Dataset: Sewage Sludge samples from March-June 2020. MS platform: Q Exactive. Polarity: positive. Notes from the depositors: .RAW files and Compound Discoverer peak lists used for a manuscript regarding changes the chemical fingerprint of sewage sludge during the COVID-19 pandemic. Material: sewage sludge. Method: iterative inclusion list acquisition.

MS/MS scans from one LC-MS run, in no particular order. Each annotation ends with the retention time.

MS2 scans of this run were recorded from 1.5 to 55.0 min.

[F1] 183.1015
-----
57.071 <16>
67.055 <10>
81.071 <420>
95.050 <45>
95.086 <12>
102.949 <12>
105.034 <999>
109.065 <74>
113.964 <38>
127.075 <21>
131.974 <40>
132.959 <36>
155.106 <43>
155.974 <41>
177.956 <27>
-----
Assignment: Ion formula C10H15O3+; adduct and structure open. Confidence 0.97. Retention time: 1599 s.
Assigned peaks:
81.071 C6H9+
95.050 C6H7O+
105.034 C7H5O+
109.065 C7H9O+

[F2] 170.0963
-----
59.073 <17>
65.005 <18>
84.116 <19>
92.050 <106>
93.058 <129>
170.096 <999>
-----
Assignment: Ion formula C12H12N+; adduct and structure open. Likely class: Benzene and substituted derivatives. Confidence 1.00. Retention time: 1687 s.
Assigned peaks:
92.050 C6H6N+
93.058 C6H7N+•
170.096 C12H12N+ precursor

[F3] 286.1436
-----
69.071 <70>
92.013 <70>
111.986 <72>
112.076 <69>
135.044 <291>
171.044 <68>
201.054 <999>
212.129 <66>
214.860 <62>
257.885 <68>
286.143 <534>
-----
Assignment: Ion formula C17H20NO3+; adduct and structure open. Likely class: Benzodioxoles. Confidence 1.00. Retention time: 1603 s.
Assigned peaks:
69.071 C5H9+
112.076 C6H10NO+
135.044 C8H7O2+
171.044 C11H7O2+
201.054 C12H9O3+
286.143 C17H20NO3+ precursor

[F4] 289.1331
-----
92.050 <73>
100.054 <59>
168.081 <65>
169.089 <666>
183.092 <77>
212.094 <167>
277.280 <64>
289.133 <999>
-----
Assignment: C19H17N2O+; most likely C19H16N2O as [M+H]+. No structure assigned. Confidence 0.93. Retention time: 1710 s.
Possible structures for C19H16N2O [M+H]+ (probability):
0.09 4-[(4-anilinophenyl)iminomethyl]phenol, Oc1ccc(C=Nc2ccc(Nc3ccccc3)cc2)cc1
0.04 2-[(4-anilinophenyl)iminomethyl]phenol, Oc1ccccc1C=Nc1ccc(Nc2ccccc2)cc1
0.87 something else
Assigned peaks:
92.050 C6H6N+
168.081 C12H10N+
169.089 C12H11N+•
183.092 C12H11N2+
289.133 C19H17N2O+ precursor

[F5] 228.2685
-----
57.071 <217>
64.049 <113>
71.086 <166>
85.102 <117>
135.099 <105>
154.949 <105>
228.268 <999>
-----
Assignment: Ion formula C15H34N+; adduct and structure open. Likely class: Organonitrogen compounds. Confidence 1.00. Retention time: 1695 s.
Assigned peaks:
57.071 C4H9+
71.086 C5H11+
85.102 C6H13+
228.268 C15H34N+ precursor

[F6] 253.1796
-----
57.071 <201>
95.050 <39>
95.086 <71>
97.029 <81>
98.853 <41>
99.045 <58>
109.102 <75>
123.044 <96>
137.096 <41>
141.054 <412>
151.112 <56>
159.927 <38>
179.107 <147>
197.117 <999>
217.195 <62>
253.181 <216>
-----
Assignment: C15H25O3+; most likely C15H24O3 as [M+H]+. No structure assigned. Confidence 0.94. Retention time: 1758 s.
Possible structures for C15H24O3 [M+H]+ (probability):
0.09 5,7-ditert-butyl-8-oxabicyclo[3.2.1]octane-3,6-dione, CC(C)(C)C1C(=O)C2(C(C)(C)C)CC(=O)CC1O2
0.04 CC(C)(C)CC(=O)C=CC=CC(=O)OC(C)(C)C (in silico)
0.87 something else
Assigned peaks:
57.071 C4H9+
95.086 C7H11+
97.029 C5H5O2+
99.045 C5H7O2+
109.102 C8H13+
123.044 C7H7O2+
137.096 C9H13O+
141.054 C7H9O3+
151.112 C10H15O+
179.107 C11H15O2+
197.117 C11H17O3+
253.181 C15H25O3+ precursor

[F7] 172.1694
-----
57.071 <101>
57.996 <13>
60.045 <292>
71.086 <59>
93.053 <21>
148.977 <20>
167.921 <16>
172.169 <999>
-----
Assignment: C10H22NO+; most likely C10H21NO as [M+H]+. No structure assigned. Confidence 0.95. Retention time: 1703 s.
Assigned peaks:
57.071 C4H9+
60.045 C2H6NO+
71.086 C5H11+
172.169 C10H22NO+ precursor

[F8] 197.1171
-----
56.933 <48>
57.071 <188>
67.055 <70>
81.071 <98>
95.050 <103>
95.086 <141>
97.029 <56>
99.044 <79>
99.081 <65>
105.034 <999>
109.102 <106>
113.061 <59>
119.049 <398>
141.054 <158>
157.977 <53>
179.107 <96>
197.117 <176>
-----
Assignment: Ion formula C11H17O3+; adduct and structure open. Confidence 0.93. Retention time: 1762 s.
Assigned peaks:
57.071 C4H9+
67.055 C5H7+
81.071 C6H9+
95.050 C6H7O+
95.086 C7H11+
97.029 C5H5O2+
99.044 C5H7O2+
99.081 C6H11O+
105.034 C7H5O+
109.102 C8H13+
113.061 C6H9O2+
119.049 C8H7O+
141.054 C7H9O3+
179.107 C11H15O2+
197.117 C11H17O3+ precursor

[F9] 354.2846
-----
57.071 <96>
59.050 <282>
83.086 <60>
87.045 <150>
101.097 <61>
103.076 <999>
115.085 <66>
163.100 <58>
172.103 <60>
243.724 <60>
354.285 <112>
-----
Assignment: C17H40NO6+; most likely C17H36O6 as [M+NH4]+. No structure assigned. Likely class: Organooxygen compounds. Confidence 0.93. Retention time: 1756 s.
Possible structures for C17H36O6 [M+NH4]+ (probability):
0.42 CCCCOCCOCCOCOCCOCCOCCCC
0.58 something else
Assigned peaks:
57.071 C4H9+
59.050 C3H7O+
83.086 C6H11+
87.045 C4H7O2+
101.097 C6H13O+
103.076 C5H11O2+
354.285 C17H40NO6+ precursor

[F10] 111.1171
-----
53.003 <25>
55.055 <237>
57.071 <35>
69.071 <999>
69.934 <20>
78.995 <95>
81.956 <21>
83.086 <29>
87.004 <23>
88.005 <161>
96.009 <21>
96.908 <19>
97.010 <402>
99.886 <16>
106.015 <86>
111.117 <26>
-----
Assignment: Ion formula C8H15+; adduct and structure open. Confidence 0.99. Retention time: 1609 s.
Assigned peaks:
55.055 C4H7+
69.071 C5H9+
111.117 C8H15+ precursor

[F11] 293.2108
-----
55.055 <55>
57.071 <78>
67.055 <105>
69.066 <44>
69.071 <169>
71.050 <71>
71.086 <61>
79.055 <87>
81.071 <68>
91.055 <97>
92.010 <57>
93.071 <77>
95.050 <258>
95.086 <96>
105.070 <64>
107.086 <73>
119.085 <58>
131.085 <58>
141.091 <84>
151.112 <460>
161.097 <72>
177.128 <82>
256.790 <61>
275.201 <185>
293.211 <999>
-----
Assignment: Ion formula C18H29O3+; adduct and structure open. Confidence 1.00. Retention time: 1768 s.
Assigned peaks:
55.055 C4H7+
57.071 C4H9+
67.055 C5H7+
69.071 C5H9+
71.050 C4H7O+
71.086 C5H11+
79.055 C6H7+
81.071 C6H9+
91.055 C7H7+
93.071 C7H9+
95.050 C6H7O+
95.086 C7H11+
105.070 C8H9+
107.086 C8H11+
119.085 C9H11+
141.091 C8H13O2+
151.112 C10H15O+
161.097 C11H13O+
177.128 C12H17O+
275.201 C18H27O2+
293.211 C18H29O3+ precursor

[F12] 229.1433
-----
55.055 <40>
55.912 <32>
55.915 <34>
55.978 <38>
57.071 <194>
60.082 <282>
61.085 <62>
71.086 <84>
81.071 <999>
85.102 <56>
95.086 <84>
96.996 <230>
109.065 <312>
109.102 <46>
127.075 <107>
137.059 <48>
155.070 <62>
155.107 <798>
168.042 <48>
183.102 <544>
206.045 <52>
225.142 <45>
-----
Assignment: C12H21O4+; most likely C12H20O4 as [M+H]+. No structure assigned. Likely class: Carboxylic acids and derivatives. Confidence 0.97. Retention time: 1597 s.
Possible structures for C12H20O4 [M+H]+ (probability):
0.07 diethyl cyclohexane-1,4-dicarboxylate, CCOC(=O)C1CCC(C(=O)OCC)CC1
0.06 Diethyl hexahydrophthalate, CCOC(=O)C1CCCCC1C(=O)OCC
0.05 diethyl cyclohexane-1,3-dicarboxylate, CCOC(=O)C1CCCC(C(=O)OCC)C1
0.82 something else
Assigned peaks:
57.071 C4H9+
71.086 C5H11+
81.071 C6H9+
85.102 C6H13+
95.086 C7H11+
109.065 C7H9O+
109.102 C8H13+
127.075 C7H11O2+
155.070 C8H11O3+
155.107 C9H15O2+
183.102 C10H15O3+

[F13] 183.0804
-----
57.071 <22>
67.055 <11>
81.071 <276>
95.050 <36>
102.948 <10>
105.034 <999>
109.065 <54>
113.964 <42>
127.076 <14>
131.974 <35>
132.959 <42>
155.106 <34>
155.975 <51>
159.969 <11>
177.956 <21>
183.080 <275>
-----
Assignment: Best structure, with high confidence: Benzophenone, O=C(c1ccccc1)c1ccccc1 (C13H10O, [M+H]+). Likely class: Benzene and substituted derivatives. Confidence 0.91. Retention time: 1598 s.
Possible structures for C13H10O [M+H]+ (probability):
0.91 Benzophenone, O=C(c1ccccc1)c1ccccc1
0.09 something else
Assigned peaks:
105.034 C7H5O+ benzoyl
183.080 C13H11O+ precursor

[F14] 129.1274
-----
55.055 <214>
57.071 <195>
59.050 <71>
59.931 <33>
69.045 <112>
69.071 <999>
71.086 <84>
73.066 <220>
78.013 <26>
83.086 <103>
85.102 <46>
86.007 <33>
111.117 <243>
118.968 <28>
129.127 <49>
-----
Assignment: Ion formula C8H17O+; adduct and structure open. Confidence 1.00. Retention time: 1605 s.
Assigned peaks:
55.055 C4H7+
57.071 C4H9+
59.050 C3H7O+
69.071 C5H9+
71.086 C5H11+
73.066 C4H9O+
83.086 C6H11+
85.102 C6H13+
111.117 C8H15+
129.127 C8H17O+ precursor

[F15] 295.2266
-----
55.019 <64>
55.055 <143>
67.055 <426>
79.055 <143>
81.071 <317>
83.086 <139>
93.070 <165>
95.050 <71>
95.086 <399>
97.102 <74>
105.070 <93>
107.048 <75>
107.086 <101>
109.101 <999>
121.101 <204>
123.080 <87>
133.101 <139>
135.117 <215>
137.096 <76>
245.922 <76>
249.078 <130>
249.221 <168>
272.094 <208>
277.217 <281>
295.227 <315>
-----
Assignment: Ion formula C18H31O3+; adduct and structure open. Confidence 1.00. Retention time: 1604 s.
Assigned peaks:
55.019 C3H3O+
55.055 C4H7+
67.055 C5H7+
79.055 C6H7+
81.071 C6H9+
83.086 C6H11+
93.070 C7H9+
95.050 C6H7O+
95.086 C7H11+
97.102 C7H13+
105.070 C8H9+
107.086 C8H11+
109.101 C8H13+
121.101 C9H13+
123.080 C8H11O+
133.101 C10H13+
135.117 C10H15+
249.221 C17H29O+
277.217 C18H29O2+
295.227 C18H31O3+ precursor

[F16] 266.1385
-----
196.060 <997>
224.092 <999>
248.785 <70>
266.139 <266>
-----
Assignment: Ion formula C14H20NO4+; adduct and structure open. Confidence 0.95. Retention time: 1687 s.
Assigned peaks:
196.060 C9H10NO4+
224.092 C11H14NO4+
266.139 C14H20NO4+ precursor

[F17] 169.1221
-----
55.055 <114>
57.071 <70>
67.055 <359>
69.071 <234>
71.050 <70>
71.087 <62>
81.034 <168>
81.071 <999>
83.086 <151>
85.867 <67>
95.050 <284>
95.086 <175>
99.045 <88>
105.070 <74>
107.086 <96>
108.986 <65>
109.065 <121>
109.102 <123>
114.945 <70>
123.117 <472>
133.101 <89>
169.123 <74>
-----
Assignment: Ion formula C10H17O2+; adduct and structure open. Confidence 1.00. Retention time: 1626 s.
Assigned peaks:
55.055 C4H7+
57.071 C4H9+
67.055 C5H7+
69.071 C5H9+
71.050 C4H7O+
71.087 C5H11+
81.034 C5H5O+
81.071 C6H9+
83.086 C6H11+
95.050 C6H7O+
95.086 C7H11+
99.045 C5H7O2+
105.070 C8H9+
107.086 C8H11+
109.065 C7H9O+
109.102 C8H13+
123.117 C9H15+
133.101 C10H13+
169.123 C10H17O2+ precursor
